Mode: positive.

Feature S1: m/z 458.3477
85.0285	999	C4H5O2+
458.3488	669	precursor
315.2527	236	C18H35O4+ (C7H13NO2 lost)
60.0813	223	C3H10N+
95.0856	160	C7H11+
119.0859	124	C9H11+
144.1024	111	C7H14NO2+
109.1014	98	C8H13+
165.0914	97	C10H13O2+
107.0857	94	C8H11+
151.0753	83	C9H11O2+
81.0701	80	C6H9+
121.1015	80	C9H13+
133.1015	72	C10H13+
191.1071	71	C12H15O2+
135.1170	71	C10H15+
161.1327	65	C12H17+
159.1170	62	C12H15+
Best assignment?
Fragments are those of a acylcarnitine. Mass fits CAR 18:1;O2, C25H47NO6, as [M+H]+. RT = 4.5 min

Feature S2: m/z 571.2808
286.1440	999	C17H20NO3+
201.0553	572	C12H9O3+
287.1478	192
135.0446	90	C8H7O2+
437.2623	69
202.0592	55
91.8903	53
95.0858	39
91.8879	38
439.4900	32
515.4827	32
399.9655	32
154.0720	30
283.7306	30
262.3045	30
97.1013	29
107.0859	28
122.8659	27
Which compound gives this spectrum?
Ion formula C34H39N2O6+; adduct and structure open. Class: Benzodioxoles. Confidence 1.00. RT = 4.6 min

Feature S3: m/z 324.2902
62.0605	999	C2H8NO+
324.2901	159	precursor
81.0700	125	C6H9+
95.0856	118	C7H11+
67.0546	72	C5H7+
109.1015	45	C8H13+
69.0703	44	C5H9+
121.1016	40	C9H13+
107.0857	35
133.1018	33
83.0858	31
63.0638	31
307.2634	31
91.8891	27
149.1331	24
306.2796	23
105.0702	21
263.2368	20
What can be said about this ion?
Ion formula C20H38NO2+; adduct and structure open. Class: Organonitrogen compounds. Confidence 1.00. RT = 4.9 min

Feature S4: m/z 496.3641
191.1071	999	C12H15O2+
151.0756	287	C9H11O2+
192.1105	138
95.0856	116	C7H11+
443.3163	96	C28H43O4+ (2 H2O + NH3 lost)
81.0700	93	C6H9+
425.3059	78	C28H41O3+ (H9NO3 lost)
177.0918	76	C11H13O2+
109.1016	68	C8H13+
135.1173	67	C10H15+
163.0759	59	C10H11O2+
119.0860	57	C9H11+
293.2483	53	C19H33O2+
205.1233	48	C13H17O2+
152.0790	44
161.1326	43	C12H17+
107.0859	43	C8H11+
91.8902	41
What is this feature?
Likely formula C28H46O6 ([M+NH4]+, ion C28H50NO6+). Confidence 0.95. RT = 4.9 min

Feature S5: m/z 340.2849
62.0605	999	C2H8NO+
322.2741	936	C20H36NO2+ (H2O lost)
340.2847	310	precursor
323.2778	213
71.0858	190	C5H11+
323.2583	125	C20H35O3+ (NH3 lost)
99.0805	122	C6H11O+
147.1173	116	C11H15+ (C9H23NO3 lost)
81.0700	96	C6H9+
95.0857	79	C7H11+
279.2318	56	C18H31O2+ (C2H7NO lost)
121.1015	49	C9H13+
90.9767	43
67.0547	38
153.1276	38
261.2212	37
145.1020	35
131.0860	33
Annotation?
Ion formula C20H38NO3+; adduct and structure open. Confidence 1.00. RT = 5.0 min

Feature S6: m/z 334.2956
97.1013	999	C7H13+
69.0702	766	C5H9+
299.2577	761	C18H35O3+ (H2O + NH3 lost)
109.1013	660	C8H13+
57.0704	650	C4H9+
81.0701	649	C6H9+
245.2260	645	C18H29+ (H11NO4 lost)
263.2367	610	C18H31O+ (H9NO3 lost)
83.0857	599	C6H11+
281.2482	592	C18H33O2+ (2 H2O + NH3 lost)
111.1170	584
95.0856	551	C7H11+
71.0858	512	C5H11+
121.1013	403
165.1277	389
155.1430	329
137.1326	320
149.1328	303
Which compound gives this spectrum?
Level 3: C18H36O4 | [M+NH4]+ | 9,10-Dihydroxystearic acid or isomer | CCCCCCCCC(O)C(O)CCCCCCCC(=O)O Chain, branch and double-bond positions are not determined. Class: Fatty Acyls. RT = 5.1 min

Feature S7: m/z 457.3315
165.0912	999	C10H13O2+
149.0965	241	C10H13O+
121.1014	212	C9H13+
205.1226	211	C13H17O2+
95.0857	201	C7H11+
109.1014	165	C8H13+
89.0598	162
235.1332	160	C14H19O3+
119.0859	149	C9H11+
81.0700	138	C6H9+
135.1171	136	C10H15+
166.0949	122
153.1276	118	C10H17O+
189.1642	117	C14H21+
107.0857	107	C8H11+
133.0860	97
93.0699	96	C7H9+
91.8880	87
Which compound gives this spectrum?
Ion formula C29H45O4+; adduct and structure open. Class: Prenol lipids. Confidence 0.99. RT = 5.3 min.
Candidates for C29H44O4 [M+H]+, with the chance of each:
- CC(=CCCC(C)=CCCC1(C)CCc2c(C)c(O)c(C)c(C)c2O1)CCC=C(CO)CO, p=24%
- COc1cc(C)c(OC)c(CC=C(C)CC(O)C=C(C)CCCC(C)C(=O)CC=C(C)C)c1 (in silico), p=5%
- COc1cc(C)c(OC)c(CC=C(C)CCC=C(C)CCCC(C)C(=O)CC2OC2(C)C)c1, p=3%
- something else, p=68%

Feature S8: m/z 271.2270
85.1014	999	C6H13+ (C10H18O3 lost)
113.0963	885	C7H13O+ (C9H18O2 lost)
95.0856	695	C7H11+ (C9H20O3 lost)
69.0703	515	C5H9+
81.0701	498	C6H9+ (C10H22O3 lost)
97.1014	454	C7H13+ (C9H18O3 lost)
90.9767	441
57.0704	400	C4H9+
271.2268	372	precursor
107.0857	363	C8H11+ (C8H20O3 lost)
83.0858	349	C6H11+ (C10H20O3 lost)
217.1953	335	C16H25+ (3 H2O lost)
109.1014	327	C8H13+ (C8H18O3 lost)
147.1173	313	C11H15+ (C5H16O3 lost)
133.1018	310	C10H13+ (C6H18O3 lost)
67.0546	270	C5H7+
123.1171	250	C9H15+ (C7H16O3 lost)
253.2164	228	C16H29O2+ (H2O lost)
Best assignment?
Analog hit: FA 18:2;O | [M+H]+ | delta -26.0157 | -C2H2. Formula C16H30O3, [M+H]+. The formula is firmer than the structure. RT = 5.5 min

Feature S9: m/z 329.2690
81.0701	999	C6H9+
95.0856	947	C7H11+
279.2321	631	C18H31O2+ (CH6O2 lost)
67.0546	623	C5H7+
71.0859	528	C5H11+
99.0805	435	C6H11O+
85.1013	432	C6H13+
113.0963	414	C7H13O+
109.1014	385	C8H13+
147.1171	330	C11H15+ (C8H22O4 lost)
133.1015	298	C10H13+ (C9H24O4 lost)
149.1328	256	C11H17+ (C8H20O4 lost)
121.1014	243	C9H13+
135.1171	207	C10H15+ (C9H22O4 lost)
137.1329	205	C10H17+ (C9H20O4 lost)
83.0857	204	C6H11+
69.0702	195	C5H9+
123.1171	190	C9H15+
Identity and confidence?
Likely formula C19H36O4 ([M+H]+, ion C19H37O4+). Confidence 0.83. RT = 5.5 min

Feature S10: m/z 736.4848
103.0390	999	C4H7O3+
87.0442	429	C4H7O2+
71.0858	236	C5H11+
89.0598	190	C4H9O2+
247.2060	166	C17H27O+
133.0862	139	C6H13O3+
291.2321	133	C19H31O2+
85.1013	111	C6H13+
131.0706	107	C6H11O3+
57.0703	88	C4H9+
147.0656	87	C6H11O4+
121.0650	82	C8H9O+
147.0808	66	C10H11O+
59.0496	51	C3H7O+
163.1121	49	C11H15O+
104.0424	47
235.1174	38
207.1231	37
Annotation?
Likely formula C37H66O13 ([M+NH4]+, ion C37H70NO13+). Class: Phenol ethers. Confidence 0.99. RT = 5.8 min.
Candidates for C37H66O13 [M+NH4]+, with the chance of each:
- CCCCCCCCCc1ccc(OCCOCCOCCOCCOCCOCCOCCOCCOCCOCCOCC(=O)O)cc1, p=45%
- CCC(C)CCC(CC)c1ccc(OCCOCCOCCOCCOCCOCCOCCOCCOCCOCCOCC(=O)O)cc1, p=7%
- something else, p=48%

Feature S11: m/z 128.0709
82.0653	999	C5H8N+ (CH2O2 lost)
128.0710	779	precursor
111.0919	558
84.0810	300	C5H10N+ (CO2 lost)
70.0656	289	C4H8N+ (C2H2O2 lost)
85.0763	226
60.0449	201	C2H6NO+ (C4H4O lost)
100.0758	155	C5H10NO+ (CO lost)
59.0609	154
84.0446	151	C4H6NO+ (C2H4O lost)
55.0548	147	C4H7+ (C2H3NO2 lost)
83.0857	140
111.9686	93
86.0603	82	C4H8NO+ (C2H2O lost)
83.0605	77
112.9669	76
58.0657	74	C3H8N+ (C3H2O2 lost)
88.0759	70
Identity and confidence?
Ion formula C6H10NO2+; adduct and structure open. Confidence 1.00. RT = 6.4 min.
Candidates, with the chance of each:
- N-Isobutyrylglycine, CC(C)C(=O)NCC(=O)O as [M+H-H2O]+, p=11%
- N-butyrylglycine, CCCC(=O)NCC(=O)O as [M+H-H2O]+, p=4%
- Baikiain, O=C(O)C1CC=CCN1 as [M+H]+, p=3%
- something else, p=82%

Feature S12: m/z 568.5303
265.2527	999	C18H33O+
247.2422	910	C18H31+
297.2791	792	C19H37O2+
135.1172	776	C10H15+
83.0857	600	C6H11+
149.1328	594	C11H17+
95.0856	588	C7H11+
97.1014	584	C7H13+
237.2217	551	C16H29O+
81.0700	502	C6H9+
121.1014	494	C9H13+
109.1015	418	C8H13+
219.2112	411	C16H27+
69.0702	401	C5H9+
57.0705	312	C4H9+
269.2476	310	C17H33O2+
107.0857	289	C8H11+
163.1482	285	C12H19+
Which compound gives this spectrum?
Ion formula C35H70NO4+; adduct and structure open. Class: Fatty Acyls. Confidence 1.00. RT = 7.8 min

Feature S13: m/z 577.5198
265.2530	999	C18H33O+
247.2421	853	C18H31+
69.0702	772	C5H9+
121.1014	663	C9H13+
135.1173	646	C10H15+
95.0856	615	C7H11+
81.0701	610	C6H9+
97.1013	582	C7H13+
109.1014	559	C8H13+
83.0857	556	C6H11+
149.1329	509	C11H17+
297.2791	489	C19H37O2+
107.0857	409	C8H11+
57.0704	355	C4H9+
111.1170	335	C8H15+
71.0859	309	C5H11+
163.1483	304	C12H19+
248.2454	275
Identity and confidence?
Best ion formula, uncertain: C37H69O4+. Confidence 0.86. RT = 7.9 min

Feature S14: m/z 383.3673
383.3677	999	precursor
147.1172	964	C11H15+
95.0856	711	C7H11+
161.1327	698	C12H17+
81.0701	681	C6H9+
109.1014	677	C8H13+
135.1172	632	C10H15+
149.1329	486	C11H17+
97.1013	336	C7H13+
175.1484	327	C13H19+
83.0857	322	C6H11+
121.1015	302	C9H13+
57.0704	290	C4H9+
71.0859	280	C5H11+
133.1016	259	C10H13+
123.1172	225	C9H15+
69.0703	211	C5H9+
107.0856	205	C8H11+
What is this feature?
Ion formula C28H47+; adduct and structure open. Class: Steroids and steroid derivatives. Confidence 1.00. RT = 8.0 min

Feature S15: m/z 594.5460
265.2528	999	C18H33O+
247.2422	945	C18H31+
297.2791	795	C19H37O2+
135.1172	580	C10H15+
81.0701	551	C6H9+
69.0702	548	C5H9+
95.0856	540	C7H11+
97.1013	527	C7H13+
121.1015	524	C9H13+
83.0857	521	C6H11+
149.1328	489	C11H17+
109.1014	358	C8H13+
57.0704	328	C4H9+
111.1170	310	C8H15+
163.1483	310	C12H19+
107.0857	300	C8H11+
71.0859	270	C5H11+
67.0546	238	C5H7+
What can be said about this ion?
Ion formula C37H72NO4+; adduct and structure open. Class: Fatty Acyls. Confidence 1.00. RT = 8.1 min

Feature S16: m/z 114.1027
70.0655	999	C4H8N+ (CH4N2 lost)
73.0764	797	C3H9N2+ (C2H3N lost)
72.0811	695	C4H10N+ (CH2N2 lost)
97.0761	693	C5H9N2+ (NH3 lost)
114.1028	663	precursor
56.0500	429	C3H6N+ (C2H6N2 lost)
96.0809	338
83.0606	333	C4H7N2+ (CH5N lost)
58.0656	182	C3H8N+ (C2H4N2 lost)
71.0607	179	C3H7N2+ (C2H5N lost)
59.0609	168	C2H7N2+ (C3H5N lost)
55.0548	156	C4H7+ (CH5N3 lost)
60.0449	154
69.0451	142	C3H5N2+ (C2H7N lost)
74.0603	133
67.0295	119
59.0371	98
98.0602	81
Identity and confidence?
Ion formula C5H12N3+; adduct and structure open. Confidence 1.00. RT = 8.2 min

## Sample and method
Organism: Homo sapiens
MS platform: Q Exactive
Preparation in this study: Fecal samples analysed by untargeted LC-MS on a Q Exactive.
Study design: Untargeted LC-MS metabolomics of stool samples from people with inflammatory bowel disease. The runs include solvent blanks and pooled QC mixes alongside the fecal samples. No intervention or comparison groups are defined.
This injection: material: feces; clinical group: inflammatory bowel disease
Project: IBD Stool Samples Metabolomics
Tags: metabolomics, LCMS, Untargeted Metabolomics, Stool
